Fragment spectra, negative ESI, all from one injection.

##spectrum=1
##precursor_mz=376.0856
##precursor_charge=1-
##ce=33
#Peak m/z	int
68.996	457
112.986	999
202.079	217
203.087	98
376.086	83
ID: C12H17F3NO9-; most likely C10H17NO7 as [M+CF3COO]-. No structure assigned. This ion alone may not settle the call. (p = 0.91). RT = 304 s.
Peak formulas, by exact mass: 376.086 C12H17F3NO9- precursor; 112.986 C2F3O2-; 68.996 CF3-

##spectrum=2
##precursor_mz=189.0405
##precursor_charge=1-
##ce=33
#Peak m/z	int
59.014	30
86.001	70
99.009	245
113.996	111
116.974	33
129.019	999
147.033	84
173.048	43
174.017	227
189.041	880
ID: Composition C7H9O6-; not identified further. (p = 1.00). RT = 314 s.
Peak formulas, by exact mass: 189.041 C7H9O6- precursor; 174.017 C6H6O6-•; 129.019 C5H5O4- loss of C2H4O2; 113.996 C4H2O4-•; 99.009 C4H3O3- loss of C3H6O3

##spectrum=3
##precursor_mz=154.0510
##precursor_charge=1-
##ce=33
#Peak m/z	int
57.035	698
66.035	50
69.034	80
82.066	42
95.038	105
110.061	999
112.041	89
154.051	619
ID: Composition C7H8NO3-; not identified further. (p = 1.00). RT = 304 s.
Peak formulas, by exact mass: 154.051 C7H8NO3- precursor; 112.041 C5H6NO2- loss of C2H2O; 110.061 C6H8NO- loss of CO2; 95.038 C5H5NO-•; 82.066 C5H8N- loss of C2O3; 69.034 C4H5O- loss of C3H3NO2; 66.035 C4H4N- loss of C3H4O3; 57.035 C3H5O- loss of C4H3NO2

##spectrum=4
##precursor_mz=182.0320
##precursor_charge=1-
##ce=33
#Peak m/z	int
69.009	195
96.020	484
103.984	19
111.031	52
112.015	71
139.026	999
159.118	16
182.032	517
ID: C5H4N5O3-; most likely C5H5N5O3 as [M-H]-. No structure assigned. (p = 0.99). RT = 344 s.
Peak formulas, by exact mass: 182.032 C5H4N5O3- precursor; 139.026 C4H3N4O2- loss of HNCO; 112.015 C3H2N3O2- loss of C2H2N2O; 96.020 C3H2N3O- loss of C2H2N2O2; 69.009 C2HN2O- loss of C3H3N3O2
Ranked candidates for C5H5N5O3 [M-H]-: Spiroiminodihydantoin, NC1=NC2(NC(=O)NC2=O)C(=O)N1 (21%); 5-amino-3,7-dihydropurine-2,6,8-trione, NC12NC(=O)N=C1NC(=O)NC2=O (9%); 2-amino-4-hydroxy-1,9-dihydropurine-6,8-dione, NC1=NC2(O)NC(=O)N=C2C(=O)N1 (6%); something else (64%)

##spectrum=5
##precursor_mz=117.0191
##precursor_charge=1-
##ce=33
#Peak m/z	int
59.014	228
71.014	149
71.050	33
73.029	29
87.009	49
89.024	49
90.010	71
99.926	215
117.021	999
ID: Composition C4H5O4-; not identified further. (p = 1.00). RT = 283 s.
Peak formulas, by exact mass: 117.021 C4H5O4- precursor; 89.024 C3H5O3- loss of CO; 87.009 C3H3O3- loss of CH2O; 73.029 C3H5O2- loss of CO2; 71.014 C3H3O2- loss of CH2O2; 59.014 C2H3O2- loss of C2H2O2

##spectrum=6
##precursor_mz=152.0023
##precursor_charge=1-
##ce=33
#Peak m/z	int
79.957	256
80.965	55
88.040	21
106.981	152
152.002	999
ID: C3H6NO4S-; most likely C3H7NO4S as [M-H]-. No structure assigned. (p = 1.00). RT = 269 s.
Peak formulas, by exact mass: 152.002 C3H6NO4S- precursor; 106.981 C2H3O3S- loss of CH3NO; 88.040 C3H6NO2- loss of O2S; 80.965 HO3S- loss of C3H5NO
Ranked candidates for C3H7NO4S [M-H]-: 2-formamidoethanesulfonic acid, O=CNCCS(=O)(=O)O (in silico) (19%); something else (81%)

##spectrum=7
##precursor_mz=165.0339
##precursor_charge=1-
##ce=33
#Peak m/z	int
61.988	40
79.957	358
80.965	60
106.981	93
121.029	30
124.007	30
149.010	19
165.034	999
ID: Composition C4H9N2O3S-; not identified further. Class: Organic sulfonic acids and derivatives. (p = 1.00). RT = 325 s.
Peak formulas, by exact mass: 165.034 C4H9N2O3S- precursor; 124.007 C2H6NO3S- loss of C2H3N; 106.981 C2H3O3S- loss of C2H6N2; 80.965 HO3S- loss of C4H8N2

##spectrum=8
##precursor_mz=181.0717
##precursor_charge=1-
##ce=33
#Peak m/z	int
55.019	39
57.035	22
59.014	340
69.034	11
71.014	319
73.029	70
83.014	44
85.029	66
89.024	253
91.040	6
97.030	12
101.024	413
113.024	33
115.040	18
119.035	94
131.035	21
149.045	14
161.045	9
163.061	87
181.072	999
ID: [M-H]- of C6H14O6. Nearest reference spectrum Mannitol, OCC(O)C(O)C(O)C(O)CO; the fit is partial, so an isomer is as likely. RT = 340 s.
Peak formulas, by exact mass: 181.072 C6H13O6- precursor; 163.061 C6H11O5- loss of H2O; 149.045 C5H9O5- loss of CH4O; 131.035 C5H7O4- loss of CH6O2; 119.035 C4H7O4- loss of C2H6O2; 115.040 C5H7O3- loss of CH6O3; 113.024 C5H5O3- loss of CH8O3; 101.024 C4H5O3- loss of C2H8O3; 97.030 C5H5O2- loss of CH8O4; 89.024 C3H5O3- loss of C3H8O3; 85.029 C4H5O2- loss of C2H8O4; 83.014 C4H3O2- loss of C2H10O4; 73.029 C3H5O2- loss of C3H8O4; 71.014 C3H3O2- loss of C3H10O4; 69.034 C4H5O- loss of C2H8O5; 59.014 C2H3O2- loss of C4H10O4; 57.035 C3H5O- loss of C3H8O5; 55.019 C3H3O- loss of C3H10O5

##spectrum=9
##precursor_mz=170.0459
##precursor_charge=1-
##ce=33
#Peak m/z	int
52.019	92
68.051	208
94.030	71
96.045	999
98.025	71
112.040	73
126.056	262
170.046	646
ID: Composition C7H8NO4-; not identified further. (p = 0.98). RT = 334 s.
Peak formulas, by exact mass: 170.046 C7H8NO4- precursor; 126.056 C6H8NO2- loss of CO2; 112.040 C5H6NO2- loss of C2H2O2; 98.025 C4H4NO2- loss of C3H4O2; 96.045 C5H6NO- loss of C2H2O3; 94.030 C5H4NO- loss of C2H4O3; 68.051 C4H6N- loss of C3H2O4; 52.019 C3H2N- loss of C4H6O4

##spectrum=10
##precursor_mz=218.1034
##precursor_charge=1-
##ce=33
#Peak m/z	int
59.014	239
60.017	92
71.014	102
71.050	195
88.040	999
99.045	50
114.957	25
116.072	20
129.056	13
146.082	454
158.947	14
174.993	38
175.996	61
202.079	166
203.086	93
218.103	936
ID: Neutral formula C9H17NO5 ([M-H]-); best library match pantothenic acid, SMILES CC(C)(CO)C(O)C(=O)NCCC(=O)O. RT = 322 s.
Peak formulas, by exact mass: 218.103 C9H16NO5- precursor; 146.082 C6H12NO3- from *NC(=O)C(O)C(C)(C)CO; 129.056 C6H9O3- from *C(=O)C(O)C(C)(C)CO; 116.072 C5H10NO2- loss of C4H6O3; 99.045 C5H7O2- loss of C4H9NO3; 88.040 C3H6NO2- loss of C6H10O3; 71.050 C4H7O- from *C(C)(C)CO; 71.014 C3H3O2- loss of C6H13NO3; 59.014 C2H3O2- acetate or sugar cross-ring ion

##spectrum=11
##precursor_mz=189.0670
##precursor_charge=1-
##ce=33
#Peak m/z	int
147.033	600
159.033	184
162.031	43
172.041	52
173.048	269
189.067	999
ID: C10H9N2O2-; most likely C10H10N2O2 as [M-H]-. No structure assigned. (p = 0.97). RT = 294 s.
Peak formulas, by exact mass: 189.067 C10H9N2O2- precursor; 173.048 C10H7NO2-•; 172.041 C10H6NO2- loss of NH3; 159.033 C9H5NO2-•; 147.033 C8H5NO2-•

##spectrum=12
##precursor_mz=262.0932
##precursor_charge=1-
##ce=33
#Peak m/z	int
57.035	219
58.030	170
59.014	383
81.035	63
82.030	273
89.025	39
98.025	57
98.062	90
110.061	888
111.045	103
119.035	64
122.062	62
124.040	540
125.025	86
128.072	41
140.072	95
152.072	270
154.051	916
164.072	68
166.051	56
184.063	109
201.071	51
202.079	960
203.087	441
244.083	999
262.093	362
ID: C10H16NO7-; most likely C10H17NO7 as [M-H]-. No structure assigned. (p = 0.98). RT = 308 s.
Peak formulas, by exact mass: 262.093 C10H16NO7- precursor; 244.083 C10H14NO6- loss of H2O; 166.051 C8H8NO3- loss of C2H8O4; 164.072 C9H10NO2- loss of CH6O5; 154.051 C7H8NO3- loss of C3H8O4; 152.072 C8H10NO2- loss of C2H6O5; 140.072 C7H10NO2- loss of C3H6O5; 128.072 C6H10NO2- loss of C4H6O5; 125.025 C6H5O3- loss of C4H11NO4; 124.040 C6H6NO2- loss of C4H10O5; 122.062 C7H8NO- loss of C3H8O6; 119.035 C4H7O4- loss of C6H9NO3; 111.045 C6H7O2- loss of C4H9NO5; 110.061 C6H8NO- loss of C4H8O6; 98.062 C5H8NO- loss of C5H8O6; 98.025 C4H4NO2- loss of C6H12O5; 82.030 C4H4NO- loss of C6H12O6; 81.035 C5H5O- loss of C5H11NO6; 59.014 C2H3O2-; 58.030 C2H4NO-; 57.035 C3H5O-

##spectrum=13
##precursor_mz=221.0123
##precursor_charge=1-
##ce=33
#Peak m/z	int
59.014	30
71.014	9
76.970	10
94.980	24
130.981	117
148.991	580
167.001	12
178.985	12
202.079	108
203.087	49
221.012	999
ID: Formula only (level 4): C7H10O6S, [M-H]-. RT = 302 s.
Peak formulas, by exact mass: 221.012 C7H9O6S- precursor; 148.991 C4H5O4S- loss of C3H4O2; 130.981 C4H3O3S- loss of C3H6O3; 94.980 CH3O3S- loss of C6H6O3; 59.014 C2H3O2- loss of C5H6O4S

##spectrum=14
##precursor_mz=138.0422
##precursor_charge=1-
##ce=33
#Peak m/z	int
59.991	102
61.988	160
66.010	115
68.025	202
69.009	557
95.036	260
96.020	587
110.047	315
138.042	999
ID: Composition C4H4N5O-; not identified further. (p = 1.00). RT = 332 s.
Peak formulas, by exact mass: 138.042 C4H4N5O- precursor; 96.020 C3H2N3O- loss of CH2N2; 69.009 C2HN2O- loss of C2H3N3

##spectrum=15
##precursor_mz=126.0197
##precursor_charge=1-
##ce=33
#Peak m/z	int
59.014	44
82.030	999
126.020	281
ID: C5H4NO3-; most likely C5H5NO3 as [M-H]-. No structure assigned. (p = 0.93). RT = 331 s.
Peak formulas, by exact mass: 126.020 C5H4NO3- precursor; 82.030 C4H4NO- loss of CO2; 59.014 C2H3O2- loss of C3HNO

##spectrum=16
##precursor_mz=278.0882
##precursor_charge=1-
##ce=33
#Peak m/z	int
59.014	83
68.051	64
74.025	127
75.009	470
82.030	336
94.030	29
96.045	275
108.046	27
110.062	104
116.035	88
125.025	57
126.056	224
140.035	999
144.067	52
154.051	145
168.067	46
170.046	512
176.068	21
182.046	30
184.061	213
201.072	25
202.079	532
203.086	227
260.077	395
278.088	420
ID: C10H16NO8-; most likely C10H17NO8 as [M-H]-. No structure assigned. (p = 0.95). RT = 340 s.
Peak formulas, by exact mass: 278.088 C10H16NO8- precursor; 260.077 C10H14NO7- loss of H2O; 184.061 C8H10NO4- loss of C2H6O4; 170.046 C7H8NO4- loss of C3H8O4; 168.067 C8H10NO3- loss of C2H6O5; 154.051 C7H8NO3- loss of C3H8O5; 144.067 C6H10NO3- loss of C4H6O5; 140.035 C6H6NO3- loss of C4H10O5; 126.056 C6H8NO2- loss of C4H8O6; 125.025 C6H5O3- loss of C4H11NO5; 116.035 C4H6NO3- loss of C6H10O5; 110.062 C6H8NO- loss of C4H8O7; 96.045 C5H6NO- loss of C5H10O7; 82.030 C4H4NO- loss of C6H12O7; 75.009 C2H3O3-; 74.025 C2H4NO2-; 68.051 C4H6N-; 59.014 C2H3O2-

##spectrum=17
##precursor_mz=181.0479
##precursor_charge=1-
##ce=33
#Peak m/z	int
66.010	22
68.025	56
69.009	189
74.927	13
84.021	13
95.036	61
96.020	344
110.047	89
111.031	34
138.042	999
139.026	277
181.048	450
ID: C5H5N6O2-; most likely C5H6N6O2 as [M-H]-. No structure assigned. (p = 0.98). RT = 331 s.
Peak formulas, by exact mass: 181.048 C5H5N6O2- precursor; 139.026 C4H3N4O2- loss of CH2N2; 96.020 C3H2N3O- loss of C2H3N3O; 69.009 C2HN2O- loss of C3H4N4O
Ranked candidates for C5H6N6O2 [M-H]-: NC1=NC2(N=C(N)NC2=O)C(=O)N1 (in silico) (6%); 2,6-diamino-5-hydroxy-7H-purin-8-one, NC1=NC2=NC(=O)NC2(O)C(N)=N1 (4%); something else (90%)

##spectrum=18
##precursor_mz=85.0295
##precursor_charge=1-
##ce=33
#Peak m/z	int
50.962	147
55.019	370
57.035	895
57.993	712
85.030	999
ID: C4H5O2-; most likely C4H6O2 as [M-H]-. No structure assigned. (p = 0.95). RT = 340 s.
Peak formulas, by exact mass: 85.030 C4H5O2- precursor; 57.035 C3H5O- loss of CO; 55.019 C3H3O- loss of CH2O
Ranked candidates for C4H6O2 [M-H]-: Methacrylic acid, C=C(C)C(=O)O (16%); Crotonic acid, CC=CC(=O)O (14%); something else (70%)

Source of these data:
Instrument: Thermo Orbitrap Exploris 120
This injection: run type: pooled QC; chromatography: HILIC; ACQUITY UPLC BEH Amide (150 x 2.1 mm, 1.7 μm); material: Colon
Study: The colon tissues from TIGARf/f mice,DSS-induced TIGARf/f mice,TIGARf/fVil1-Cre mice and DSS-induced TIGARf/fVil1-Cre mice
